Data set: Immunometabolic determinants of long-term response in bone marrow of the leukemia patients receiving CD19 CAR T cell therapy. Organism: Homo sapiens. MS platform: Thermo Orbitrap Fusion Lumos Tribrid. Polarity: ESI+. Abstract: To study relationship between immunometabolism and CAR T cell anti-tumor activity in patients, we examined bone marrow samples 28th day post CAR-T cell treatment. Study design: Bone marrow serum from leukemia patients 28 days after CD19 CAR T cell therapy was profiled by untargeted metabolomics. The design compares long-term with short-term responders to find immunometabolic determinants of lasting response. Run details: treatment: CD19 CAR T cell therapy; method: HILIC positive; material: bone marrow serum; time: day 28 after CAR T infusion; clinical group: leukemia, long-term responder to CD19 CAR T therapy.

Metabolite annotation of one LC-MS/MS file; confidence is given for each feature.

{"spectrumId": 1, "precursor": 314.2329, "precursorCharge": "1+", "retentionTimeS": 317, "energy": 35, "peak_list": [[60.081,8.2,"C3H10N+"],[85.028,100.0,"C4H5O2+"],[120.080,75.3,"C8H10N+"],[121.084,55.0],[314.232,6.8,"C17H32NO4+ precursor"]]}
Annotation: The ion is C17H32NO4+. Estimated probability 0.99.

{"spectrumId": 2, "precursor": 342.2640, "precursorCharge": "1+", "retentionTimeS": 319, "energy": 35, "peak_list": [[60.081,8.0,"C3H10N+"],[85.028,100.0,"C4H5O2+"],[342.263,9.3,"C19H36NO4+ precursor"]]}
Annotation: The ion is C19H36NO4+. Estimated probability 1.00.

{"spectrumId": 3, "precursor": 675.5434, "precursorCharge": "1+", "retentionTimeS": 319, "energy": 35, "peak_list": [[86.096,10.9,"C5H12N+"],[125.000,7.4,"C2H6O4P+"],[184.073,100.0,"C5H15NO4P+"],[185.076,14.7]]}
Annotation: SM 32:1;O2, C37H75N2O6P, [M+H]+; sphingomyelin by its class-specific fragments.

{"spectrumId": 4, "precursor": 673.5275, "precursorCharge": "1+", "retentionTimeS": 320, "energy": 35, "peak_list": [[86.096,10.6,"C5H12N+"],[125.000,6.7,"C2H6O4P+"],[184.073,100.0,"C5H15NO4P+"]]}
Annotation: Level 3: SM 32:2;O2 | C37H73N2O6P | [M+H]+.

{"spectrumId": 5, "precursor": 518.3221, "precursorCharge": "1+", "retentionTimeS": 322, "energy": 35, "peak_list": [[86.096,13.3,"C5H12N+"],[104.107,23.1,"C5H14NO+"],[125.000,6.7],[184.073,100.0]]}
Annotation: The ion is C24H50NNaO7P+. This ion alone may not settle the call. Estimated probability 0.98.

{"spectrumId": 6, "precursor": 340.2482, "precursorCharge": "1+", "retentionTimeS": 324, "energy": 35, "peak_list": [[58.065,4.1,"C3H8N+"],[59.073,3.3],[60.081,9.3,"C3H10N+"],[67.054,3.5],[81.070,6.8,"C6H9+"],[85.028,100.0,"C4H5O2+"],[87.044,6.5,"C4H7O2+"],[95.085,6.3,"C7H11+"],[340.247,8.3,"C19H34NO4+ precursor"]]}
Annotation: The ion is C19H34NO4+. Estimated probability 1.00.

{"spectrumId": 7, "precursor": 94.0651, "precursorCharge": "1+", "retentionTimeS": 331, "energy": 35, "peak_list": [[41.038,1.1,"C3H5+ (C3H3N lost)"],[42.034,2.2,"C2H4N+ (C4H4 lost)"],[46.070,0.7],[51.023,1.0,"C4H3+ (C2H5N lost)"],[52.031,2.0],[53.038,6.5,"C4H5+ (C2H3N lost)"],[65.038,1.5,"C5H5+ (CH3N lost)"],[67.054,3.1,"C5H7+ (HCN lost)"],[74.079,0.6],[77.109,2.4],[78.034,2.3,"C5H4N+ (CH4 lost)"],[79.041,13.3,"C5H5N+•"],[80.049,1.8,"C5H6N+ (CH2 lost)"],[94.065,100.0,"C6H8N+ precursor"]]}
Annotation: The ion is C6H8N+. Estimated probability 0.99.

{"spectrumId": 8, "precursor": 454.2926, "precursorCharge": "1+", "retentionTimeS": 334, "energy": 35, "peak_list": [[57.033,5.6,"C3H5O+"],[57.070,23.3,"C4H9+"],[59.060,15.3],[62.060,8.8,"C2H8NO+"],[71.085,15.0,"C5H11+"],[81.069,7.7,"C6H9+"],[83.085,9.1,"C6H11+"],[85.101,8.5,"C6H13+"],[86.096,16.1,"C5H12N+"],[95.085,12.6,"C7H11+"],[104.107,78.5,"C5H14NO+"],[124.999,10.1,"C2H6O4P+"],[184.073,34.1,"C5H15NO4P+"],[313.273,100.0,"C19H37O3+"]]}
Annotation: The ion is C21H45NO7P+. Estimated probability 1.00.

{"spectrumId": 9, "precursor": 81.0447, "precursorCharge": "1+", "retentionTimeS": 340, "energy": 35, "peak_list": [[40.018,33.0,"C2H2N+ (C2H3N lost)"],[50.003,17.9,"C3N+ (CH5N lost)"],[53.038,19.1],[54.034,100.0,"C3H4N+ (HCN lost)"],[62.088,62.2],[81.044,77.3,"C4H5N2+ precursor"]]}
Annotation: The ion is C4H5N2+. Possibly formed in the source. Estimated probability 1.00.

{"spectrumId": 10, "precursor": 218.0482, "precursorCharge": "1+", "retentionTimeS": 340, "energy": 35, "peak_list": [[45.928,5.5],[46.062,6.4],[91.054,25.7,"C7H7+"],[93.069,22.0,"C7H9+"],[95.049,8.2,"C6H7O+"],[100.112,6.6],[103.054,18.2,"C8H7+"],[121.064,100.0,"C8H9O+ (H3NO3S lost)"],[128.010,6.1],[134.096,6.8],[141.827,6.3],[145.076,44.8],[147.055,10.5],[196.002,6.2]]}
Annotation: The ion is C8H12NO4S+. Class: Organic sulfuric acids and derivatives. Estimated probability 0.95.

{"spectrumId": 11, "precursor": 170.1288, "precursorCharge": "1+", "retentionTimeS": 342, "energy": 35, "peak_list": [[41.039,3.1],[42.034,12.9,"C2H4N+"],[44.049,4.2,"C2H6N+"],[59.060,20.2,"C2H7N2+"],[68.049,88.2,"C4H6N+"],[70.065,100.0,"C4H8N+"],[111.091,87.0,"C6H11N2+ (C2H5NO lost)"],[170.128,9.4,"C8H16N3O+ precursor"]]}
Annotation: The ion is C8H16N3O+. Estimated probability 1.00.

{"spectrumId": 12, "precursor": 277.0779, "precursorCharge": "1+", "retentionTimeS": 344, "energy": 35, "peak_list": [[59.060,4.7],[69.070,3.9],[125.015,5.6,"C7H6Cl+"],[165.070,100.0,"C13H9+"],[199.031,11.5,"C13H8Cl+ (C6H6 lost)"],[241.101,8.0,"C19H13+ (HCl lost)"],[277.078,11.0,"C19H14Cl+ precursor"]]}
Annotation: The ion is C19H14Cl+. Class: Triphenyl compounds. Estimated probability 1.00.

{"spectrumId": 13, "precursor": 151.0866, "precursorCharge": "1+", "retentionTimeS": 347, "energy": 35, "peak_list": [[45.033,28.9,"C2H5O+"],[79.054,4.8,"C6H7+ (C2H4N2O lost)"],[95.049,3.3],[106.065,10.9,"C7H8N+ (CH3NO lost)"],[107.049,100.0,"C7H7O+ (CH4N2 lost)"],[108.081,3.6],[134.060,21.3,"C8H8NO+ (NH3 lost)"],[151.087,46.5,"C8H11N2O+ precursor"]]}
Annotation: C8H11N2O+; most likely C8H10N2O as [M+H]+. No structure assigned. Estimated probability 0.99.
Candidates for C8H10N2O [M+H]+, with the chance of each: 0.08 2-(2-hydroxyphenyl)ethanimidamide, N=C(N)Cc1ccccc1O; 0.07 2-(4-hydroxyphenyl)ethanimidamide, N=C(N)Cc1ccc(O)cc1; 0.85 other

{"spectrumId": 14, "precursor": 416.3159, "precursorCharge": "1+", "retentionTimeS": 347, "energy": 35, "peak_list": [[55.054,40.3,"C4H7+"],[59.060,45.4],[76.039,100.0,"C2H6NO2+"],[83.085,61.4,"C6H11+"],[119.085,37.5,"C9H11+"],[133.101,40.5,"C10H13+"],[155.867,32.8],[177.230,39.8],[181.025,36.3],[201.043,37.4]]}
Annotation: The ion is C26H42NO3+. Estimated probability 0.98.
Candidates for C26H43NO4 [M+H-H2O]+, with the chance of each: 0.30 Glycolithocholic acid, CC(CCC(=O)NCC(=O)O)C1CCC2C3CCC4CC(O)CCC4(C)C3CCC12C; 0.70 other

{"spectrumId": 15, "precursor": 272.1858, "precursorCharge": "1+", "retentionTimeS": 350, "energy": 35, "peak_list": [[55.018,5.1,"C3H3O+"],[60.081,3.8],[73.028,3.3],[85.028,100.0,"C4H5O2+"],[111.080,3.7],[213.112,4.4,"C11H17O4+ (C3H9N lost)"],[272.185,5.9,"C14H26NO4+ precursor"]]}
Annotation: Lipid: CAR 7:1 (C14H25NO4, [M+H]+).

{"spectrumId": 16, "precursor": 129.1022, "precursorCharge": "1+", "retentionTimeS": 352, "energy": 35, "peak_list": [[41.038,10.0,"C3H5+ (C3H8N2O lost)"],[42.034,47.9,"C2H4N+ (C4H9NO lost)"],[43.054,7.6,"C3H7+ (C3H6N2O lost)"],[44.049,99.9,"C2H6N+ (C4H7NO lost)"],[59.060,42.4,"C2H7N2+ (C4H6O lost)"],[68.049,54.1,"C4H6N+ (C2H7NO lost)"],[70.065,35.3,"C4H8N+ (C2H5NO lost)"],[71.049,18.7,"C4H7O+ (C2H6N2 lost)"],[82.052,15.6],[83.060,10.4,"C4H7N2+ (C2H6O lost)"],[85.076,11.6,"C4H9N2+ (C2H4O lost)"],[111.055,10.4],[111.091,41.1,"C6H11N2+ (H2O lost)"],[129.102,100.0,"C6H13N2O+ precursor"]]}
Annotation: C6H13N2O+; most likely C6H12N2O as [M+H]+. No structure assigned. Estimated probability 0.83.
Candidates for C6H12N2O [M+H]+, with the chance of each: 0.10 CC1=NC(C)CC(O)N1 (in silico); 0.04 N-ethenyl-2-hydroxy-N'-methylpropanimidamide, C=CNC(=NC)C(C)O; 0.86 other

{"spectrumId": 17, "precursor": 281.1132, "precursorCharge": "1+", "retentionTimeS": 353, "energy": 35, "peak_list": [[68.049,25.5,"C4H6N+"],[77.038,13.1,"C6H5+"],[79.054,31.1,"C6H7+"],[84.044,97.0,"C4H6NO+"],[95.049,23.5,"C6H7O+"],[96.044,5.6,"C5H6NO+"],[105.044,5.0,"C6H5N2+"],[107.049,100.0,"C7H7O+"],[114.055,28.2,"C5H8NO2+"],[124.039,6.8,"C6H6NO2+"],[130.050,10.2,"C5H8NO3+"],[142.050,8.7,"C6H8NO3+"],[152.070,9.0,"C8H10NO2+"],[170.045,74.2,"C7H8NO4+"]]}
Annotation: C13H17N2O5+; most likely C13H16N2O5 as [M+H]+. No structure assigned. Estimated probability 0.96.
Candidates for C13H16N2O5 [M+H]+, with the chance of each: 0.22 5-amino-5-oxo-2-[(2-phenoxyacetyl)amino]pentanoic acid, NC(=O)CCC(NC(=O)COc1ccccc1)C(=O)O (in silico); 0.78 other

{"spectrumId": 18, "precursor": 499.3198, "precursorCharge": "1+", "retentionTimeS": 354, "energy": 35, "peak_list": [[95.085,12.5,"C7H11+"],[107.085,11.8,"C8H11+"],[126.021,100.0,"C2H8NO3S+"],[135.116,13.9,"C10H15+"],[147.116,15.6,"C11H15+"],[149.132,16.8,"C11H17+"],[161.132,18.7,"C12H17+"],[175.148,21.8,"C13H19+"],[201.163,15.5,"C15H21+"],[208.063,25.7,"C7H14NO4S+"],[215.179,14.0,"C16H23+"],[321.257,20.5,"C24H33+"],[339.267,22.1,"C24H35O+"],[464.282,70.1,"C26H42NO4S+ (H2O + NH3 lost)"]]}
Annotation: Best ion formula, uncertain: C26H47N2O5S+. Estimated probability 0.65.
Candidates, with the chance of each: 0.09 CC(CCC(=O)NCCS(=O)(=O)O)C1CCC2C3CC=C4CC(O)CCC4(C)C3CCC12C as [M+NH4]+; 0.03 CC(CCC(=O)NCCS(=O)(=O)O)C1CCC2C3C(O)CC4CC=CCC4(C)C3CCC12C as [M+NH4]+ (in silico); 0.03 CC(CCC(=O)NCCS(=O)(=O)O)C1CCC2C3C(O)CC4CC(N)CCC4(C)C3CCC12C as [M+H]+; 0.85 other

{"spectrumId": 19, "precursor": 293.0730, "precursorCharge": "1+", "retentionTimeS": 354, "energy": 35, "peak_list": [[64.004,5.4],[86.096,5.3],[152.062,6.0],[153.069,14.7,"C12H9+"],[181.064,100.0,"C13H9O+"],[199.031,15.8,"C13H8Cl+ (C6H6O lost)"],[257.096,12.1,"C19H13O+ (HCl lost)"],[258.104,5.6],[279.757,4.7],[284.105,4.7],[286.229,4.4],[293.072,36.7,"C19H14ClO+ precursor"]]}
Annotation: The ion is C19H14ClO+. Estimated probability 0.96.
Candidates, with the chance of each: 0.17 Clc1cccc(C2c3ccccc3Oc3ccccc32)c1 as [M+H]+; 0.12 Clc1ccccc1C1c2ccccc2Oc2ccccc21 as [M+H]+ (in silico); 0.05 9-(4-chlorophenyl)-9H-xanthene, Clc1ccc(C2c3ccccc3Oc3ccccc32)cc1 as [M+H]+; 0.04 4-[(2-chlorophenyl)-hydroxy-phenylmethyl]phenol, Oc1ccc(C(O)(c2ccccc2)c2ccccc2Cl)cc1 as [M+H-H2O]+; 0.04 6-(4-chlorophenyl)-6H-benzo[c]chromene, Clc1ccc(C2Oc3ccccc3-c3ccccc32)cc1 as [M+H]+; 0.58 other

{"spectrumId": 20, "precursor": 257.1497, "precursorCharge": "1+", "retentionTimeS": 355, "energy": 35, "peak_list": [[45.970,7.0],[55.054,42.4,"C4H7+"],[69.070,9.9,"C5H9+"],[83.060,14.4,"C4H7N2+"],[83.085,17.3,"C6H11+"],[84.044,88.6,"C4H6NO+"],[101.070,17.8,"C4H9N2O+"],[111.080,21.9,"C7H11O+"],[117.014,6.8],[128.106,15.0,"C7H14NO+"],[129.066,18.4,"C5H9N2O2+"],[130.049,100.0,"C5H8NO3+"],[147.076,22.4,"C5H11N2O3+"],[257.150,7.4,"C12H21N2O4+ precursor"]]}
Annotation: C12H21N2O4+; most likely C12H20N2O4 as [M+H]+. No structure assigned. Estimated probability 0.94.
Candidates for C12H20N2O4 [M+H]+, with the chance of each: 0.06 5-amino-2-(hept-2-enoylamino)-5-oxopentanoic acid, CCCCC=CC(=O)NC(CCC(N)=O)C(=O)O (in silico); 0.04 N(2)-[(2E)-3-methylhex-2-enoyl]-glutamine, CCCC(C)=CC(=O)NC(CCC(N)=O)C(=O)O; 0.90 other

{"spectrumId": 21, "precursor": 213.1598, "precursorCharge": "1+", "retentionTimeS": 356, "energy": 35, "peak_list": [[42.034,12.7,"C2H4N+"],[55.018,11.4,"C3H3O+"],[59.060,26.0,"C2H7N2+"],[62.088,4.9],[67.054,24.1,"C5H7+"],[91.054,9.0,"C7H7+"],[93.070,15.1,"C7H9+"],[95.085,100.0,"C7H11+"],[109.101,11.4,"C8H13+"],[119.085,11.5,"C9H11+ (C2H10N2O2 lost)"],[137.096,12.7,"C9H13O+ (C2H8N2O lost)"],[154.122,67.1,"C9H16NO+ (C2H5NO lost)"],[195.149,7.1,"C11H19N2O+ (H2O lost)"],[213.159,43.2,"C11H21N2O2+ precursor"]]}
Annotation: The ion is C11H21N2O2+. Estimated probability 0.99.

{"spectrumId": 22, "precursor": 304.1756, "precursorCharge": "1+", "retentionTimeS": 358, "energy": 35, "peak_list": [[52.923,3.5],[60.081,13.0,"C3H10N+"],[85.028,100.0,"C4H5O2+"],[97.020,3.7],[101.023,7.0,"C4H5O3+"],[103.039,5.4,"C4H7O3+"],[120.871,4.7],[123.145,4.2],[145.863,3.4],[203.055,4.1,"C8H11O6+"],[220.124,4.6],[304.175,9.3,"C14H26NO6+ precursor"]]}
Annotation: CAR 7:1;O2, C14H25NO6, [M+H]+; acylcarnitine by its class-specific fragments.

{"spectrumId": 23, "precursor": 206.1400, "precursorCharge": "1+", "retentionTimeS": 359, "energy": 35, "peak_list": [[42.034,68.8,"C2H4N+"],[47.988,9.9],[59.060,49.1,"C2H7N2+"],[66.034,87.2,"C4H4N+"],[77.042,12.3],[83.060,100.0,"C4H7N2+"],[99.975,13.7],[107.060,50.5,"C6H7N2+ (C4H9N3 lost)"],[123.111,11.5],[124.087,59.9,"C6H10N3+ (C4H6N2 lost)"],[148.087,42.3,"C8H10N3+ (C2H6N2 lost)"],[161.141,11.5],[165.113,37.7,"C8H13N4+ (C2H3N lost)"]]}
Annotation: The ion is C10H16N5+. Estimated probability 0.94.

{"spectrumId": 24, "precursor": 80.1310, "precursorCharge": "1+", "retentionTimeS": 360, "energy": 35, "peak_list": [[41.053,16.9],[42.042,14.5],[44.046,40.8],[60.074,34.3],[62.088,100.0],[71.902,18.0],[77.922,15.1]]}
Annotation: No annotation.

{"spectrumId": 25, "precursor": 156.1132, "precursorCharge": "1+", "retentionTimeS": 360, "energy": 35, "peak_list": [[43.018,8.4,"C2H3O+"],[44.049,17.1,"C2H6N+"],[58.065,7.9,"C3H8N+ (C4H6N2O lost)"],[68.049,10.9,"C4H6N+ (C3H8N2O lost)"],[70.065,21.4,"C4H8N+ (C3H6N2O lost)"],[72.960,4.9],[80.049,26.0,"C5H6N+ (C2H8N2O lost)"],[82.052,10.3],[97.076,100.0,"C5H9N2+ (C2H5NO lost)"],[111.091,11.2,"C6H11N2+ (CH3NO lost)"],[114.102,53.2,"C5H12N3+ (C2H2O lost)"],[123.955,5.1],[156.113,31.7,"C7H14N3O+ precursor"]]}
Annotation: The ion is C7H14N3O+. Estimated probability 0.98.

{"spectrumId": 26, "precursor": 280.1542, "precursorCharge": "1+", "retentionTimeS": 360, "energy": 35, "peak_list": [[60.081,8.2,"C3H10N+"],[85.028,100.0,"C4H5O2+"],[88.075,4.0],[91.054,7.1,"C7H7+"],[165.073,4.8],[280.153,5.1,"C15H22NO4+ precursor"]]}
Annotation: The ion is C15H22NO4+. Estimated probability 1.00.

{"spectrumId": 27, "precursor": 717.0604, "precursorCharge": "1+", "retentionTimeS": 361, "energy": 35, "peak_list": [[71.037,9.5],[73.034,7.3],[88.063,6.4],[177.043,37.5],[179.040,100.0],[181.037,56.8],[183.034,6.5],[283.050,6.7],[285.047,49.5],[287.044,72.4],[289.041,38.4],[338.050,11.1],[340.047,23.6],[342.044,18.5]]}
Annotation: Unknown.

{"spectrumId": 28, "precursor": 277.0779, "precursorCharge": "1+", "retentionTimeS": 364, "energy": 35, "peak_list": [[86.110,4.7],[125.015,6.4,"C7H6Cl+"],[163.973,4.7],[165.069,100.0,"C13H9+"],[181.145,6.3],[199.031,8.3,"C13H8Cl+ (C6H6 lost)"],[241.102,8.9],[277.077,15.0,"C19H14Cl+ precursor"]]}
Annotation: The ion is C19H14Cl+. Estimated probability 1.00.

{"spectrumId": 29, "precursor": 137.0961, "precursorCharge": "1+", "retentionTimeS": 369, "energy": 35, "peak_list": [[43.018,13.9,"C2H3O+ (C7H10 lost)"],[55.018,100.0,"C3H3O+ (C6H10 lost)"],[67.054,62.2,"C5H7+ (C4H6O lost)"],[81.070,9.6,"C6H9+ (C3H4O lost)"],[81.988,9.6],[91.054,36.9,"C7H7+ (C2H6O lost)"],[92.049,10.4],[93.070,17.0,"C7H9+ (C2H4O lost)"],[94.065,17.7],[95.049,11.8,"C6H7O+ (C3H6 lost)"],[95.085,18.2,"C7H11+ (C2H2O lost)"],[109.076,12.9],[119.085,14.7,"C9H11+ (H2O lost)"],[137.096,21.9,"C9H13O+ precursor"]]}
Annotation: The ion is C9H13O+. Possibly formed in the source. Estimated probability 1.00.

{"spectrumId": 30, "precursor": 154.1227, "precursorCharge": "1+", "retentionTimeS": 370, "energy": 35, "peak_list": [[55.018,95.1,"C3H3O+ (C6H13N lost)"],[58.065,15.2,"C3H8N+ (C6H8O lost)"],[59.060,14.4],[59.073,11.2],[60.063,11.1],[67.054,58.0,"C5H7+ (C4H9NO lost)"],[81.070,11.4,"C6H9+ (C3H7NO lost)"],[91.054,24.0,"C7H7+ (C2H9NO lost)"],[93.069,15.4,"C7H9+ (C2H7NO lost)"],[95.085,48.2,"C7H11+ (C2H5NO lost)"],[109.101,12.7,"C8H13+ (CH3NO lost)"],[119.085,10.1,"C9H11+ (H2O + NH3 lost)"],[137.096,17.2,"C9H13O+ (NH3 lost)"],[154.122,100.0,"C9H16NO+ precursor"]]}
Annotation: The ion is C9H16NO+. Class: Carboxylic acids and derivatives. Estimated probability 1.00.

{"spectrumId": 31, "precursor": 172.1332, "precursorCharge": "1+", "retentionTimeS": 370, "energy": 35, "peak_list": [[55.018,100.0,"C3H3O+"],[55.054,4.5,"C4H7+"],[67.054,50.7,"C5H7+"],[81.070,5.8,"C6H9+ (C3H9NO2 lost)"],[91.054,27.2,"C7H7+ (C2H11NO2 lost)"],[93.070,21.5,"C7H9+ (C2H9NO2 lost)"],[95.085,65.2,"C7H11+ (C2H7NO2 lost)"],[109.101,17.5,"C8H13+ (CH5NO2 lost)"],[110.096,3.4,"C7H12N+ (C2H6O2 lost)"],[119.085,19.8,"C9H11+ (2 H2O + NH3 lost)"],[137.096,29.0,"C9H13O+ (H2O + NH3 lost)"],[154.122,52.1,"C9H16NO+ (H2O lost)"],[155.106,3.2,"C9H15O2+ (NH3 lost)"],[172.133,21.7,"C9H18NO2+ precursor"]]}
Annotation: Putatively gabapentin (C9H17NO2, [M+H]+): NCC1(CC(=O)O)CCCCC1

{"spectrumId": 32, "precursor": 509.3345, "precursorCharge": "1+", "retentionTimeS": 373, "energy": 35, "peak_list": [[86.096,10.8,"C5H12N+"],[125.000,5.9,"C2H6O4P+"],[184.073,100.0,"C5H15NO4P+"]]}
Annotation: The ion is C24H50N2O7P+. Estimated probability 0.95.
Candidates for C24H49N2O7P [M+H]+, with the chance of each: 0.14 CCCCCCCCCCCCCCCC(=O)NC(COP(=O)([O-])OCC[N+](C)(C)C)C(=O)O; 0.86 other

{"spectrumId": 33, "precursor": 454.2926, "precursorCharge": "1+", "retentionTimeS": 378, "energy": 35, "peak_list": [[76.039,100.0,"C2H6NO2+"],[81.069,17.8,"C6H9+"],[85.064,30.0,"C5H9O+"],[105.069,13.0,"C8H9+"],[107.085,17.0,"C8H11+"],[119.085,12.9,"C9H11+"],[145.101,16.1,"C11H13+"],[147.116,14.7,"C11H15+"],[159.116,15.2,"C12H15+"],[161.132,14.7,"C12H17+"],[213.163,20.9,"C16H21+"],[321.257,22.8,"C24H33+"],[339.267,26.8,"C24H35O+"],[414.300,45.1,"C26H40NO3+ (HNaO lost)"]]}
Annotation: The ion is C26H41NNaO4+. This ion alone may not settle the call. Estimated probability 0.98.
